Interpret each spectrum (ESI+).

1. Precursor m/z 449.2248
84.0451;12 <C4H6NO+>|86.0971;26 <C5H12N+>|88.1127;38 <C5H14N+>|89.1159;9|126.0551;100 <C6H8NO2+>|129.1026;9 <C6H13N2O+>|132.1023;8 <C6H14NO2+>|187.1075;12 <C8H15N2O3+>|200.1393;12 <C9H18N3O2+>|204.0867;37 <C8H14NO5+>|212.0920;25 <C10H14NO4+>|228.1343;11 <C10H18N3O3+>|229.1186;60 <C10H17N2O4+>|246.1450;99 <C10H20N3O4+>
Interpretation: C18H33N4O9+; most likely C18H32N4O9 as [M+H]+. No structure assigned. Estimated probability 0.95. It comes off at 147 s.
Possible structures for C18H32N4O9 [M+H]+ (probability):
CC(=O)NC1C(NC(=O)CC(N)C(=O)NC(CC(C)C)C(=O)O)OC(CO)C(O)C1O (in silico), p=10%
CCC(C)C(NC(=O)C(N)CC(=O)NC1OC(CO)C(O)C(O)C1NC(C)=O)C(=O)O (in silico), p=3%
something else, p=87%

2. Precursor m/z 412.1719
74.0609;7 <C3H8NO+>|84.0452;5 <C4H6NO+>|84.0814;7 <C5H10N+>|129.1024;8 <C6H13N2O+>|136.0759;35 <C8H10NO+>|140.0708;13 <C7H10NO2+>|165.0554;18 <C9H9O3+>|182.0814;100 <C9H12NO3+>|185.0922;27 <C8H13N2O3+>|203.1024;18 <C8H15N2O4+>|213.0871;20 <C9H13N2O4+>|231.0978;19 <C9H15N2O5+>|283.1295;14 <C13H19N2O5+>|412.1682;9 <C18H26N3O8+ precursor>
Interpretation: C18H26N3O8+; most likely C18H25N3O8 as [M+H]+. No structure assigned. Estimated probability 0.99. It comes off at 149 s.
Possible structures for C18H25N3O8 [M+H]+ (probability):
Glu-Thr-Tyr, CC(O)C(NC(=O)C(N)CCC(=O)O)C(=O)NC(Cc1ccc(O)cc1)C(=O)O, p=48%
something else, p=52%

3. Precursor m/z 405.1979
86.0970;100 <C5H12N+>|97.0291;8 <C5H5O2+>|173.0556;6 <C6H9N2O4+>|189.1231;4 <C8H17N2O3+>|201.1235;6 <C9H17N2O3+>|215.1397;7 <C10H19N2O3+>|217.1006;4|233.1495;8 <C10H21N2O4+>|247.1296;6 <C10H19N2O5+>|286.1401;7 <C12H20N3O5+>|312.1743;4|358.7202;5|369.1767;4|387.1853;11
Interpretation: C16H29N4O8+; most likely C16H28N4O8 as [M+H]+. No structure assigned. Estimated probability 0.96. It comes off at 149 s.
Possible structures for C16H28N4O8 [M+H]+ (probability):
CC(C)CC(NC(=O)C(CC(=O)O)NC(=O)CN)C(=O)NC(C(=O)O)C(C)O (in silico), p=7%
CCC(C)C(NC(=O)C(CC(=O)O)NC(=O)CN)C(=O)NC(C(=O)O)C(C)O (in silico), p=4%
something else, p=89%

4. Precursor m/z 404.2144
74.0608;20 <C3H8NO+>|84.0450;20 <C4H6NO+>|86.0970;100 <C5H12N+>|169.1343;18 <C9H17N2O+>|170.0926;15 <C7H12N3O2+>|189.1236;47 <C8H17N2O3+>|197.1283;21 <C10H17N2O2+>|198.0876;38 <C8H12N3O3+>|216.0982;67 <C8H14N3O4+>|272.1597;14|283.1767;75|301.1886;18|311.1710;37 <C14H23N4O4+ (loss of C2H7NO3)>|386.2050;19 <C16H28N5O6+ (loss of H2O)>
Interpretation: C16H30N5O7+; most likely C16H29N5O7 as [M+H]+. No structure assigned. Class: Polypeptides. Estimated probability 0.98. It comes off at 149 s.
Possible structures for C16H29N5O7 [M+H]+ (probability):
CC(C)CC(NC(=O)C(NC(=O)CNC(=O)CN)C(C)O)C(=O)NCC(=O)O (in silico), p=13%
CCC(C)C(NC(=O)C(NC(=O)C(N)CC(N)=O)C(C)O)C(=O)NCC(=O)O (in silico), p=4%
CC(C)CC(NC(=O)C(NC(=O)C(N)CC(N)=O)C(C)O)C(=O)NCC(=O)O (in silico), p=3%
something else, p=80%

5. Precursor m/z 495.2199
74.0608;54 <C3H8NO+>|86.0970;22 <C5H12N+>|120.0813;41 <C8H10N+>|129.1025;43 <C6H13N2O+>|133.0611;40 <C4H9N2O3+>|166.0867;21 <C9H12NO2+>|191.1026;18 <C7H15N2O4+>|216.0974;30 <C8H14N3O4+>|217.0819;21 <C8H13N2O5+>|234.1080;74 <C8H16N3O5+>|234.1244;73 <C12H16N3O2+>|262.1183;100 <C13H16N3O3+>|363.1655;43 <C17H23N4O5+>|477.2080;27 <C21H29N6O7+ (loss of H2O)>
Interpretation: C21H31N6O8+; most likely C21H30N6O8 as [M+H]+. No structure assigned. Class: Polypeptides. Estimated probability 0.98. It comes off at 152 s.
Possible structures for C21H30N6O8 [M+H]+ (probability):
CC(O)C(NC(=O)C(Cc1ccccc1)NC(=O)C(N)CC(N)=O)C(=O)NC(CC(N)=O)C(=O)O (in silico), p=21%
something else, p=79%

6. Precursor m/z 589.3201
72.0817;6 <C4H10N+>|84.0814;8 <C5H10N+>|86.0970;24 <C5H12N+>|129.1025;17 <C6H13N2O+>|130.0865;7 <C6H12NO2+>|147.1129;29 <C6H15N2O2+>|187.1079;34 <C8H15N2O3+>|215.1029;45 <C9H15N2O4+>|244.1289;6 <C10H18N3O4+>|262.1401;56 <C10H20N3O5+>|328.1855;5|375.2244;26 <C16H31N4O6+>|474.2917;7 <C21H40N5O7+>|589.3203;100 <C25H45N6O10+ precursor>
Interpretation: C25H45N6O10+; most likely C25H44N6O10 as [M+H]+. No structure assigned. Class: Polypeptides. Estimated probability 0.99. It comes off at 153 s.

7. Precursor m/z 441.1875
70.0660;12 <C4H8N+>|110.0721;6|120.0809;28 <C8H10N+>|126.0552;15 <C6H8NO2+>|138.0550;100 <C7H8NO2+>|144.0657;21 <C6H10NO3+>|156.0767;16|166.0864;53 <C9H12NO2+>|168.0658;71 <C8H10NO3+>|186.0762;97 <C8H12NO4+>|276.1081;85 <C11H18NO7+>|340.1468;5|345.9585;5|397.1115;7
Interpretation: C20H29N2O9+; most likely C20H28N2O9 as [M+H]+. No structure assigned. Estimated probability 0.98. It comes off at 155 s.

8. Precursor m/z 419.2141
72.0815;32 <C4H10N+>|86.0970;100 <C5H12N+>|129.1026;10 <C6H13N2O+>|143.0816;9 <C6H11N2O2+>|156.0769;9 <C6H10N3O2+>|159.0763;14 <C6H11N2O3+>|187.0716;37 <C7H11N2O4+>|215.1385;13 <C10H19N2O3+>|233.1501;27 <C10H21N2O4+>|261.1449;9 <C11H21N2O5+>|298.1812;9|300.1547;9 <C13H22N3O5+>|378.0898;8|401.2041;12 <C17H29N4O7+ (loss of H2O)>
Interpretation: C17H31N4O8+; most likely C17H30N4O8 as [M+H]+. No structure assigned. Class: Polypeptides. Estimated probability 0.99. It comes off at 156 s.

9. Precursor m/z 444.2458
70.0658;49 <C4H8N+>|72.0816;30 <C4H10N+>|86.0971;100 <C5H12N+>|116.0708;53 <C5H10NO2+>|171.1130;43 <C8H15N2O2+>|197.1041;32 <C8H13N4O2+>|228.1351;32 <C10H18N3O3+>|256.1293;29 <C11H18N3O4+>|301.1875;27 <C13H25N4O4+>|311.1721;50 <C14H23N4O4+>|313.1512;28 <C13H21N4O5+>|329.1826;87 <C14H25N4O5+>|331.2097;26|426.2350;36 <C19H32N5O6+ (loss of H2O)>
Interpretation: C19H34N5O7+; most likely C19H33N5O7 as [M+H]+. No structure assigned. Class: Polypeptides. Estimated probability 0.98. It comes off at 157 s.

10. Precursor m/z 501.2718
72.0815;6 <C4H10N+>|84.0813;2|86.0971;5 <C5H12N+>|89.1080;12 <C4H13N2+>|102.0559;1|129.1027;4|163.0392;12 <C9H7O3+>|223.1082;3|227.1766;1|234.1128;12 <C13H16NO3+>|251.1390;100 <C13H19N2O3+>|258.1093;2|275.1344;2|395.4467;2
Interpretation: Ion formula C26H37N4O6+; adduct and structure open. Class: Cinnamic acids and derivatives. Estimated probability 0.97. It comes off at 159 s.

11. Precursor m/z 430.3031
70.0658;3|84.0814;8 <C5H10N+>|86.0970;73 <C5H12N+>|129.1025;31 <C6H13N2O+>|130.0866;11 <C6H12NO2+>|143.1179;17 <C7H15N2O+>|147.1129;42 <C6H15N2O2+>|171.1132;18 <C8H15N2O2+>|200.1397;6 <C9H18N3O2+>|239.1756;2|242.1870;5 <C12H24N3O2+>|260.1971;42 <C12H26N3O3+>|284.1965;4 <C14H26N3O3+>|430.3027;100 <C20H40N5O5+ precursor>
Interpretation: C20H40N5O5+; most likely C20H39N5O5 as [M+H]+. No structure assigned. Class: Polypeptides. Estimated probability 0.95. It comes off at 161 s.

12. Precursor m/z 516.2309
70.0658;15 <C4H8N+>|112.0761;61 <C6H10NO+>|140.0708;100 <C7H10NO2+>|157.0973;39 <C7H13N2O2+>|240.1343;14 <C11H18N3O3+>|249.1088;7 <C9H17N2O6+>|268.1294;38 <C12H18N3O4+>|323.1721;3|325.1508;3|351.1651;4 <C15H27O9+>|369.1766;11|453.1989;3|481.1918;8 <C21H29N4O9+ (loss of H2O + NH3)>|498.2199;19 <C21H32N5O9+ (loss of H2O)>
Interpretation: C21H34N5O10+; most likely C21H33N5O10 as [M+H]+. No structure assigned. Class: Polypeptides. Estimated probability 1.00. It comes off at 163 s.
Possible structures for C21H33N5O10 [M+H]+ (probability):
CC(=O)N1CCCC1C(=O)NC(CCC(N)=O)C(=O)NC(C(=O)NC(CCC(=O)O)C(=O)O)C(C)O (in silico), p=19%
something else, p=81%

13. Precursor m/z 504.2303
86.0970;36 <C5H12N+>|129.1027;9 <C6H13N2O+>|157.1338;100 <C8H17N2O+>|185.0564;10 <C7H9N2O4+>|185.1287;67 <C9H17N2O2+>|203.0663;19 <C7H11N2O5+>|205.0823;12 <C7H13N2O5+>|229.1188;9 <C10H17N2O4+>|231.0614;52 <C8H11N2O6+>|272.1243;7 <C11H18N3O5+>|300.1569;26|302.0981;11 <C11H16N3O7+>|320.1086;18 <C11H18N3O8+>|415.1827;7 <C17H27N4O8+ (loss of C3H7NO2)>
Interpretation: C20H34N5O10+; most likely C20H33N5O10 as [M+H]+. No structure assigned. Class: Polypeptides. Estimated probability 0.98. It comes off at 164 s.
Possible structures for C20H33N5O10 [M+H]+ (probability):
CC(C)CC(NC(=O)C(C)N)C(=O)NC(CC(=O)O)C(=O)NC(CC(=O)O)C(=O)NC(C)C(=O)O (in silico), p=12%
something else, p=88%

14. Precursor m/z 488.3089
84.0815;22 <C5H10N+>|86.0971;6 <C5H12N+>|101.1079;6 <C5H13N2+>|129.1026;30 <C6H13N2O+>|197.1653;5 <C11H21N2O+>|209.1037;13 <C9H13N4O2+>|231.1707;5 <C11H23N2O3+>|240.1345;24 <C11H18N3O3+>|258.1458;7 <C11H20N3O4+>|262.1038;4 <C9H16N3O6+>|322.1879;5 <C14H28NO7+>|353.2187;6 <C17H29N4O4+>|371.2286;17 <C17H31N4O5+>|488.3101;100 <C22H42N5O7+ precursor>
Interpretation: C22H42N5O7+; most likely C22H41N5O7 as [M+H]+. No structure assigned. Estimated probability 0.96. It comes off at 164 s.

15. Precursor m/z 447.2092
72.0817;4|86.0971;100 <C5H12N+>|129.1026;4 <C6H13N2O+>|189.1232;4 <C8H17N2O3+>|199.0711;4 <C8H11N2O4+>|201.1238;5 <C9H17N2O3+>|203.1394;19 <C9H19N2O3+>|217.0822;6 <C8H13N2O5+>|227.0667;15 <C9H11N2O5+>|245.0771;37 <C9H13N2O6+>|294.1458;4 <C14H20N3O4+>|312.1555;10 <C14H22N3O5+>|336.1621;4|340.1511;4 <C15H22N3O6+>
Interpretation: C18H31N4O9+; most likely C18H30N4O9 as [M+H]+. No structure assigned. Class: Polypeptides. Estimated probability 0.99. It comes off at 164 s.

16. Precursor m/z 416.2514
70.0659;7 <C4H8N+>|72.0815;17 <C4H10N+>|84.0813;11 <C5H10N+>|86.0970;100 <C5H12N+>|110.0719;4 <C5H8N3+>|129.1026;12 <C6H13N2O+>|133.0610;31 <C4H9N2O3+>|143.1177;13 <C7H15N2O+>|157.1341;7 <C8H17N2O+>|171.1128;36 <C8H15N2O2+>|185.1287;9 <C9H17N2O2+>|229.1191;7 <C10H17N2O4+>|246.1451;41 <C10H20N3O4+>|284.1970;10 <C14H26N3O3+>
Interpretation: C18H34N5O6+; most likely C18H33N5O6 as [M+H]+. No structure assigned. Estimated probability 0.95. It comes off at 168 s.

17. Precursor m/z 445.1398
86.0972;8 <C5H12N+>|129.0662;10 <C5H9N2O2+>|130.0502;13 <C5H8NO3+>|138.0551;64 <C7H8NO2+>|144.0117;10 <C5H6NO2S+>|149.1075;10 <C9H13N2+>|162.0222;52 <C5H8NO3S+>|170.0272;100 <C7H8NO2S+>|213.0696;39|279.0804;13 <C13H15N2O3S+>|299.0699;63 <C12H15N2O5S+>|316.0966;41 <C12H18N3O5S+>|370.1068;73 <C15H20N3O6S+ (loss of C2H5NO2)>|445.1378;17 <C17H25N4O8S+ precursor>
Interpretation: C17H25N4O8S+; most likely C17H24N4O8S as [M+H]+. No structure assigned. Class: Carboxylic acids and derivatives. Estimated probability 0.97. It comes off at 171 s.
Possible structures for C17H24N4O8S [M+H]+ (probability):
NC(CCC(=O)NC(CSCCCN1C(=O)C=CC1=O)C(=O)NCC(=O)O)C(=O)O (in silico), p=15%
CC1=CC(=O)N(CCSCC(NC(=O)CCC(N)C(=O)O)C(=O)NCC(=O)O)C1=O (in silico), p=3%
something else, p=82%

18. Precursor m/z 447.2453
70.0659;10 <C4H8N+>|72.0815;100 <C4H10N+>|86.0971;44 <C5H12N+>|129.1026;15 <C6H13N2O+>|197.1288;13 <C10H17N2O2+>|205.1186;66 <C8H17N2O4+>|215.1392;87 <C10H19N2O3+>|219.1342;12 <C9H19N2O4+>|225.1229;11 <C11H17N2O3+>|229.1193;15 <C10H17N2O4+>|243.1341;82 <C11H19N2O4+>|296.1978;13 <C15H26N3O3+>|324.1911;20 <C16H26N3O4+>|342.2020;15 <C16H28N3O5+>
Interpretation: C19H35N4O8+; most likely C19H34N4O8 as [M+H]+. No structure assigned. Class: Polypeptides. Estimated probability 0.99. It comes off at 172 s.

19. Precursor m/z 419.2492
70.0660;11 <C4H8N+>|72.0816;11 <C4H10N+>|84.0814;8 <C5H10N+>|86.0971;100 <C5H12N+>|129.1026;10 <C6H13N2O+>|173.1288;67 <C8H17N2O2+>|187.1441;10 <C9H19N2O2+>|201.1236;64 <C9H17N2O3+>|203.1389;6 <C9H19N2O3+>|215.1396;6 <C10H19N2O3+>|219.1342;47 <C9H19N2O4+>|314.2086;6 <C15H28N3O4+>|402.2158;6|419.2442;43
Interpretation: C18H35N4O7+; most likely C18H34N4O7 as [M+H]+. No structure assigned. Class: Polypeptides. Estimated probability 0.96. It comes off at 172 s.

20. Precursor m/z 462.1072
70.0659;9 <C4H8N+>|72.0816;8 <C4H10N+>|84.0817;8 <C5H10N+>|86.0969;18 <C5H12N+>|105.9962;9 <C2H4NO2S+>|110.0274;33 <C2H8NO2S+>|129.1024;17|163.0390;100 <C9H7O3+>|165.0549;10 <C9H9O3+>|228.0326;89 <C9H10NO4S+>|270.0432;53 <C11H12NO5S+>|288.0541;11 <C11H14NO6S+>|444.0947;18 <C18H22NO10S+ (loss of H2O)>|462.1062;34 <C18H24NO11S+ precursor>
Interpretation: C18H24NO11S+; most likely C18H23NO11S as [M+H]+. No structure assigned. Estimated probability 0.91. It comes off at 173 s.

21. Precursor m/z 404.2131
74.0608;18 <C3H8NO+>|86.0971;14 <C5H12N+>|129.1025;100 <C6H13N2O+>|131.0817;12 <C5H11N2O2+>|159.0768;17 <C6H11N2O3+>|200.1395;43 <C9H18N3O2+>|227.1138;17|233.1499;16 <C10H21N2O4+>|245.1246;12 <C9H17N4O4+>|255.1090;28 <C10H15N4O4+>|272.1602;20 <C12H22N3O4+>|273.1194;53 <C10H17N4O5+>|368.1935;14 <C16H26N5O5+ (loss of 2 H2O)>|386.2036;70 <C16H28N5O6+ (loss of H2O)>
Interpretation: C16H30N5O7+; most likely C16H29N5O7 as [M+H]+. No structure assigned. Class: Polypeptides. Estimated probability 0.97. It comes off at 175 s.

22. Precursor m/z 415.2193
70.0659;62 <C4H8N+>|72.0815;9 <C4H10N+>|84.0814;7 <C5H10N+>|86.0971;20 <C5H12N+>|129.1024;12 <C6H13N2O+>|155.0818;18 <C7H11N2O2+>|173.0922;6 <C7H13N2O3+>|183.1493;24 <C10H19N2O+>|197.1286;7 <C10H17N2O2+>|205.0832;8 <C7H13N2O5+>|211.1439;22 <C11H19N2O2+>|268.1670;4|302.1351;100 <C12H20N3O6+>|415.2178;42 <C18H31N4O7+ precursor>
Interpretation: C18H31N4O7+; most likely C18H30N4O7 as [M+H]+. No structure assigned. Class: Polypeptides. Estimated probability 0.99. It comes off at 175 s.

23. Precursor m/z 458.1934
70.0658;15 <C4H8N+>|72.0818;6 <C4H10N+>|84.0818;8 <C5H10N+>|86.0970;11 <C5H12N+>|116.0708;17 <C5H10NO2+>|129.1021;11 <C6H13N2O+>|252.1020;12 <C16H14NO2+>|297.1235;27 <C17H17N2O3+>|315.1340;100 <C17H19N2O4+>|361.1431;7|378.1345;8 <C22H20NO5+ (loss of CH8N2O2)>|440.1827;23 <C23H26N3O6+ (loss of H2O)>|441.1671;8 <C23H25N2O7+ (loss of NH3)>|458.1934;35 <C23H28N3O7+ precursor>
Interpretation: C23H28N3O7+; most likely C23H27N3O7 as [M+H]+. No structure assigned. Class: Carboxylic acids and derivatives. Estimated probability 0.92. It comes off at 178 s.
Possible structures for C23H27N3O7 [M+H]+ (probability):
NC(Cc1ccc(O)c(-c2cc(CC(N)C(=O)N3CCCC3C(=O)O)ccc2O)c1)C(=O)O (in silico), p=15%
something else, p=85%

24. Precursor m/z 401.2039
70.0658;16 <C4H8N+>|72.0815;70 <C4H10N+>|84.0815;7 <C5H10N+>|86.0970;14 <C5H12N+>|116.0710;100 <C5H10NO2+>|129.1026;9 <C6H13N2O+>|169.0611;8 <C7H9N2O3+>|173.0922;4|187.0715;70 <C7H11N2O4+>|215.1396;5 <C10H19N2O3+>|240.1341;26 <C11H18N3O3+>|258.1451;15 <C11H20N3O4+>|268.1289;9 <C12H18N3O4+>|286.1399;37 <C12H20N3O5+>
Interpretation: C17H29N4O7+; most likely C17H28N4O7 as [M+H]+. No structure assigned. Estimated probability 0.93. It comes off at 179 s.
Possible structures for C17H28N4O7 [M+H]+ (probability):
CC(C)C(NC(=O)CNC(=O)C(N)CCC(=O)O)C(=O)N1CCCC1C(=O)O (in silico), p=16%
something else, p=84%

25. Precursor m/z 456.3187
70.0659;20 <C4H8N+>|84.0814;55 <C5H10N+>|86.0970;17 <C5H12N+>|101.1079;22 <C5H13N2+>|110.0715;14 <C5H8N3+>|116.0710;24 <C5H10NO2+>|129.1025;65 <C6H13N2O+>|183.1494;55 <C10H19N2O+>|215.1394;51 <C10H19N2O3+>|313.2602;19 <C16H33N4O2+>|323.2444;24 <C17H31N4O2+>|341.2551;85 <C17H33N4O3+>|420.1228;24|456.3193;100 <C22H42N5O5+ precursor>
Interpretation: C22H42N5O5+; most likely C22H41N5O5 as [M+H]+. No structure assigned. Estimated probability 0.93. It comes off at 185 s.
Possible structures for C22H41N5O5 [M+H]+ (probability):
CC(C)CC(NC(=O)C(NC(=O)C(N)CCCCN)C(C)C)C(=O)N1CCCC1C(=O)O (in silico), p=7%
CCC(C)C(NC(=O)C(NC(=O)C(N)CCCCN)C(C)C)C(=O)N1CCCC1C(=O)O (in silico), p=6%
something else, p=87%

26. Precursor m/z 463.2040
70.0659;13 <C4H8N+>|86.0970;38 <C5H12N+>|88.0399;21 <C3H6NO2+>|129.1026;13 <C6H13N2O+>|132.1021;25 <C6H14NO2+>|144.0658;27 <C6H10NO3+>|189.0872;62 <C7H13N2O4+>|199.0715;88 <C8H11N2O4+>|201.1236;40 <C9H17N2O3+>|217.0821;46 <C8H13N2O5+>|229.1188;12 <C10H17N2O4+>|247.1290;100 <C10H19N2O5+>|314.0987;49 <C12H16N3O7+>|332.1087;31 <C12H18N3O8+>
Interpretation: C18H31N4O10+; most likely C18H30N4O10 as [M+H]+. No structure assigned. Class: Polypeptides. Estimated probability 1.00. It comes off at 189 s.

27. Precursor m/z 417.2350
70.0659;8 <C4H8N+>|72.0815;20 <C4H10N+>|84.0814;7 <C5H10N+>|86.0970;100 <C5H12N+>|129.1025;10 <C6H13N2O+>|143.1181;25 <C7H15N2O+>|171.1130;32 <C8H15N2O2+>|189.1236;10 <C8H17N2O3+>|201.1237;7 <C9H17N2O3+>|213.1602;7 <C11H21N2O2+>|229.1186;7 <C10H17N2O4+>|233.1132;9 <C9H17N2O5+>|247.1290;60 <C10H19N2O5+>|284.1969;11 <C14H26N3O3+>
Interpretation: C18H33N4O7+; most likely C18H32N4O7 as [M+H]+. No structure assigned. Class: Polypeptides. Estimated probability 0.96. It comes off at 191 s.

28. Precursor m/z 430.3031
70.0658;3|72.0815;2|84.0814;8 <C5H10N+>|86.0971;16 <C5H12N+>|129.1025;100 <C6H13N2O+>|147.0763;2|189.1234;5 <C8H17N2O3+>|197.1653;4 <C11H21N2O+>|242.1865;32 <C12H24N3O2+>|270.1815;8 <C13H24N3O3+>|317.2184;10 <C14H29N4O4+>|337.2592;3|355.2704;10 <C18H35N4O3+ (loss of C2H5NO2)>|430.3033;19 <C20H40N5O5+ precursor>
Interpretation: C20H40N5O5+; most likely C20H39N5O5 as [M+H]+. No structure assigned. Class: Polypeptides. Estimated probability 1.00. It comes off at 192 s.

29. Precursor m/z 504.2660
70.0659;16 <C4H8N+>|72.0815;46 <C4H10N+>|84.0814;12 <C5H10N+>|86.0971;43 <C5H12N+>|129.1025;20 <C6H13N2O+>|157.0974;10 <C7H13N2O2+>|201.1233;17 <C9H17N2O3+>|229.1177;11 <C10H17N2O4+>|233.1499;10 <C10H21N2O4+>|272.1242;100 <C11H18N3O5+>|286.1391;11 <C12H20N3O5+>|357.2133;35|385.2088;16 <C17H29N4O6+>|504.2657;10 <C21H38N5O9+ precursor>
Interpretation: C21H38N5O9+; most likely C21H37N5O9 as [M+H]+. No structure assigned. Estimated probability 0.98. It comes off at 195 s.
Possible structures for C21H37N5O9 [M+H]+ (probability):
CC(C)CC(NC(=O)C(CC(=O)O)NC(=O)CNC(=O)C(N)C(C)C)C(=O)NC(C(=O)O)C(C)O (in silico), p=11%
something else, p=89%

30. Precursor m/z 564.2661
70.0659;5|72.0816;3|84.0814;7|85.0290;3|86.0970;5|110.0716;3|120.0810;3|129.1025;15|153.0910;6 <C9H13O2+>|165.0912;100 <C10H13O2+>|177.0904;3|205.1225;93 <C13H17O2+>|223.1330;46 <C13H19O3+>|367.1736;5
Interpretation: C25H42NO13+; most likely C25H38O13 as [M+NH4]+. No structure assigned. Estimated probability 0.94. It comes off at 195 s.

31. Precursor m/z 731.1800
129.1019;1|163.0390;15 <C9H7O3+>|185.0213;5 <C9H6NaO3+>|197.0414;2|215.0526;10 <C7H12NaO6+>|359.0728;3|377.0843;100 <C16H18NaO9+>|381.0871;1|395.0807;1|559.3578;3
Interpretation: Ion formula C32H36NaO18+; adduct and structure open. Class: Organooxygen compounds. Estimated probability 0.98. It comes off at 196 s.

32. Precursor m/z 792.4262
70.0659;14 <C4H8N+>|101.0714;51 <C4H9N2O+>|129.1025;12 <C6H13N2O+>|213.1236;100 <C10H17N2O3+>|226.1188;22 <C10H16N3O3+>|254.1502;12 <C12H20N3O3+>|327.1672;11|337.1866;24|355.1975;22|466.2674;22|552.3133;23|562.2999;19|580.3095;100 <C26H42N7O8+>|792.4249;26 <C36H58N9O11+ precursor>
Interpretation: C36H58N9O11+; most likely C36H57N9O11 as [M+H]+. No structure assigned. Estimated probability 0.93. It comes off at 199 s.

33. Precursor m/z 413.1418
70.0659;7|72.0815;4|74.0608;2 <C3H8NO+>|84.0813;4|86.0970;6|102.0554;1 <C4H8NO2+>|120.0659;17 <C4H10NO3+>|129.1025;6|136.0619;66 <C5H6N5+>|162.0411;60 <C6H4N5O+>|173.1289;1|213.1236;1|268.1042;2|281.0995;100 <C10H13N6O4+>
Interpretation: Formula C15H20N6O8, ion [M+H]+. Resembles N6-Threonylcarbamoyladenosine (C(=O)(O)C(NC(=O)Nc1ncnc2c1ncn2C1OC(CO)C(O)C1O)C(C)O) but not peak for peak; possibly an isomer. Compound class: Nucleosides, nucleotides, and analogues > Purine nucleosides. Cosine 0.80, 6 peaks. It comes off at 200 s.

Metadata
Organism listed for the study: Viridiplantae
Instrument: Orbitrap Fusion
Setting: botanical garden, adult live plants
Data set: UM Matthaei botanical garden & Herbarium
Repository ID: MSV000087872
